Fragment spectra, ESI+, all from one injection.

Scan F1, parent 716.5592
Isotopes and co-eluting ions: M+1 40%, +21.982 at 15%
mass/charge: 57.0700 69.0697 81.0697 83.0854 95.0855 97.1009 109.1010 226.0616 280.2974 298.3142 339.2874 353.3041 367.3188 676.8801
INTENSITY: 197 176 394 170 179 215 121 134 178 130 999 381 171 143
ion: [C4H9+] [C5H9+] [C6H9+] [C6H11+] [C7H11+] [C7H13+] [C8H13+] [C10H13NO3P+] - - [C21H39O3+] [C22H41O3+] [C23H43O3+] -
Interpretation: Ion formula C40H79NO7P+; adduct and structure open. Class: Glycerophospholipids. RT 1262 s. Collision energy 30.

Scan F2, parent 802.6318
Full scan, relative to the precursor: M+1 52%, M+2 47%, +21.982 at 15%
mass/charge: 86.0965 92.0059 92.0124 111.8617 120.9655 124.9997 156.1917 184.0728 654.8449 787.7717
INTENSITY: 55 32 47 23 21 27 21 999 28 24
ion: [C5H12N+] - - - - - - [C5H15NO4P+] - -
Interpretation: phosphatidylcholine; PC 37:1; C45H88NO8P; [M+H]+. Only the total of carbons and double bonds is known. RT 1263 s. Collision energy 30.

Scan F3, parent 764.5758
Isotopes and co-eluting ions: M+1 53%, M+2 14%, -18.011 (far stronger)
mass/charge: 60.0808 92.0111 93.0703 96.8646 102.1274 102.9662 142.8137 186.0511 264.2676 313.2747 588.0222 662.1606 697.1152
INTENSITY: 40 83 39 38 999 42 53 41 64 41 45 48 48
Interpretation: No annotation. RT 1264 s. Collision energy 30.

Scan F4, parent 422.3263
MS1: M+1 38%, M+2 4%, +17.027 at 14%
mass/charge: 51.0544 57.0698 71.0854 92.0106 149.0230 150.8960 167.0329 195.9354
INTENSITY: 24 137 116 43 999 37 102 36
ion: - [C4H9+] [C5H11+] - [C8H5O3+] - [C8H7O4+] -
Interpretation: Likely formula C25H40O4 ([M+NH4]+, ion C25H44NO4+). Class: Benzene and substituted derivatives. RT 1264 s. Collision energy 30.

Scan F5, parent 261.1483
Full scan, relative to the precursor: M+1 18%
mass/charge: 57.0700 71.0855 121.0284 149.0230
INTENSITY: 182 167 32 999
ion: [C4H9+] [C5H11+] - [C8H5O3+]
Interpretation: Ion formula C16H21O3+; adduct and structure open. Class: Benzene and substituted derivatives. RT 1264 s. Collision energy 30.

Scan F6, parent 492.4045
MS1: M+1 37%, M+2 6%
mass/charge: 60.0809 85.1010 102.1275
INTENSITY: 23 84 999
ion: - [C6H13+] -
Interpretation: Tentative composition C30H54NO4+. RT 1265 s. Collision energy 30.

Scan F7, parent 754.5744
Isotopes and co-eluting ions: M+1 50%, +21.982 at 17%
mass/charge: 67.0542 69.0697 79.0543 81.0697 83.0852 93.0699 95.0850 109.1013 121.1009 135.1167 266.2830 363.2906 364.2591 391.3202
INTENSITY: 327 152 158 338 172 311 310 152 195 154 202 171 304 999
ion: [C5H7+] [C5H9+] [C6H7+] [C6H9+] [C6H11+] [C7H9+] [C7H11+] [C8H13+] [C9H13+] [C10H15+] [C18H36N+] [C26H37N+•] [C18H39NO4P+] [C25H43O3+]
Interpretation: Ion formula C43H81NO7P+; adduct and structure open. Class: Glycerophospholipids. RT 1265 s. Collision energy 30.

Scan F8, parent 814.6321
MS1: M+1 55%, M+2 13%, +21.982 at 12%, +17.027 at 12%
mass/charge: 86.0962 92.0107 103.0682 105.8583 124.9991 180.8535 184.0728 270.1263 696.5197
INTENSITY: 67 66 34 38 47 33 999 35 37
ion: [C5H12N+] - - - [C2H6O4P+] - [C5H15NO4P+] - -
Interpretation: Lipid: PC 38:2 (C46H88NO8P, [M+H]+). RT 1265 s. Collision energy 30.

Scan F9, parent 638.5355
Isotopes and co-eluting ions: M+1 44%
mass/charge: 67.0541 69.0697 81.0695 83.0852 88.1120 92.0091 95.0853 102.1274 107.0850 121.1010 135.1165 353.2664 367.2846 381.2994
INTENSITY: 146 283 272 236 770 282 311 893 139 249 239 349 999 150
ion: [C5H7+] [C5H9+] [C6H9+] [C6H11+] - - [C7H11+] - [C8H11+] [C9H13+] [C10H15+] - [C22H39O4+] [C23H41O4+]
Interpretation: Ion formula C38H72NO6+; adduct and structure open. Class: Glycerolipids. RT 1266 s. Collision energy 30.

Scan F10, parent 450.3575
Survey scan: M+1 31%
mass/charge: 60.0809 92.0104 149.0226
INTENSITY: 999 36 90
ion: [C3H10N+] - [C8H5O3+]
Interpretation: Ion formula C27H48NO4+; adduct and structure open. RT 1266 s. Collision energy 30.

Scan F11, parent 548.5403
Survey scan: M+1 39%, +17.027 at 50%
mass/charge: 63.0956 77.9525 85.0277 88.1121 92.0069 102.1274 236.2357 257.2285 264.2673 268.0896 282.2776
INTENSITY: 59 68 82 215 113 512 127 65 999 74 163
ion: - - [C4H5O2+] [C5H14N+] - [C6H16N+] - - [C18H34N+] - [C18H36NO+]
Interpretation: Ion formula C36H70NO2+; adduct and structure open. Class: Sphingolipids. RT 1267 s. Collision energy 30.

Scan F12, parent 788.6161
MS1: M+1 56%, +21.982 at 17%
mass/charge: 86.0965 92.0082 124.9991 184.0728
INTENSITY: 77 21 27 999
ion: [C5H12N+] - - [C5H15NO4P+]
Interpretation: [M+H]+ of PC 36:1, C44H86NO8P (rule-based lipid annotation). RT 1267 s. Collision energy 30.

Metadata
Organism or sample type: Mus musculus
Mass spectrometer: Thermo Q Exactive Orbitrap
Time: 96 h
Material: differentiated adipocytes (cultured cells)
Dose: 100 uM
Genotype: wild type
Strain: 3T3-L1
Treatment: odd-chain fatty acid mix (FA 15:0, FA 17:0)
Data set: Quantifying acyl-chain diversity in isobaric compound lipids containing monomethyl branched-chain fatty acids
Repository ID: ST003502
